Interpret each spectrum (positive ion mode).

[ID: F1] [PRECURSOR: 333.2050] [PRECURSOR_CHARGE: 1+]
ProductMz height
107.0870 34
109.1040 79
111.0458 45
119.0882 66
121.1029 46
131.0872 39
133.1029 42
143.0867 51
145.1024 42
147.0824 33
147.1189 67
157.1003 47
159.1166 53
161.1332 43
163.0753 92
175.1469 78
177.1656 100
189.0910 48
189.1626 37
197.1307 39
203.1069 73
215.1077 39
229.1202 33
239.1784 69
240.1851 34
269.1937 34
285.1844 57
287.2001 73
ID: Ion C20H29O4+, likely [M+H]+ of C20H28O4; structure open. Estimated probability 0.92. Retention 5.1 min.
Candidates, with the chance of each: Dehydroandrographolide, C=C1CCC2C(C)(CO)C(O)CCC2(C)C1CC=C1C=COC1=O as [M+H]+: 13%; C=C1CCC2C(C)(CO)C(O)CCC2(C)C1CC(O)C1=CCOC1=O as [M+H-H2O]+: 12%; pinusolidic acid, C=C1CCC2C(C)(C(=O)O)CCCC2(C)C1CCC1=CCOC1=O as [M+H]+: 4%; none of these: 71%

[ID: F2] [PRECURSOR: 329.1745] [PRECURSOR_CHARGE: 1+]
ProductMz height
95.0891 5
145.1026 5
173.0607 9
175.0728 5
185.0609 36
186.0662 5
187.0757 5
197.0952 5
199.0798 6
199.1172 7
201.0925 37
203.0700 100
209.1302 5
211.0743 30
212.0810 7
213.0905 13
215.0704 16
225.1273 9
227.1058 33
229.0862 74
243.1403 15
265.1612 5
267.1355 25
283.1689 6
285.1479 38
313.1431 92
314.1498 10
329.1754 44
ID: Composition C20H25O4+; not identified further. Estimated probability 0.99. Retention 5.0 min.

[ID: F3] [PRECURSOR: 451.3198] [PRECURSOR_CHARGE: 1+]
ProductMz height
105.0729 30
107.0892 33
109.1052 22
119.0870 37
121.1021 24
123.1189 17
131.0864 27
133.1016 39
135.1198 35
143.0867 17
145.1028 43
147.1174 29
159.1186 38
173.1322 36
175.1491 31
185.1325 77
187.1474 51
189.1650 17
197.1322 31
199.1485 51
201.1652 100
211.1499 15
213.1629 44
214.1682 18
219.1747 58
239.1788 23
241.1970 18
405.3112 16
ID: Composition C30H43O3+; not identified further. Estimated probability 1.00. Retention 5.0 min.

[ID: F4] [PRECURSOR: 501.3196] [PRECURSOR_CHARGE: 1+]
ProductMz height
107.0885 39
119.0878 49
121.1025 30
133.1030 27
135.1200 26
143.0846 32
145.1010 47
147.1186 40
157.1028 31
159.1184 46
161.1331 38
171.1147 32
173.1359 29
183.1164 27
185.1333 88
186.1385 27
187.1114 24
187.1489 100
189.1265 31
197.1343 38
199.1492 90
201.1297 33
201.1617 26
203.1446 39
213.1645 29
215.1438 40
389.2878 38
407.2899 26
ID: Best ion formula, uncertain: C30H45O6+. Estimated probability 0.83. Retention 4.8 min.

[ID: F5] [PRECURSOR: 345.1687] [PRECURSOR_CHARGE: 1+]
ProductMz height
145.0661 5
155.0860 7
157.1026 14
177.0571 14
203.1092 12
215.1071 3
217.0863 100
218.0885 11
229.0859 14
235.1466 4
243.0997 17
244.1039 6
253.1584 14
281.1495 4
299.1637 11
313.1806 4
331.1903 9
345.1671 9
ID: Ion C20H25O5+, likely [M+H]+ of C20H24O5; structure open. Estimated probability 0.96. Retention 4.6 min.
Candidates for C20H24O5 [M+H]+, with the chance of each: CC(C(=O)O)c1ccc2c(c1)C(=O)CC1C(C)(C(=O)O)CCCC21C (in silico): 19%; CC1(C(=O)O)CCCC2(C)C3=C(CCC12)C(=O)C1=C(CC3)C(=O)OC1: 5%; none of these: 76%

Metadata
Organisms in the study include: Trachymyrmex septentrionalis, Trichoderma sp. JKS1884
Instrument: maXis
Sample metadata: material: fungus garden; time: day 4; extract: dichloromethane:methanol 2:1; treatment: untreated (dry)
Title: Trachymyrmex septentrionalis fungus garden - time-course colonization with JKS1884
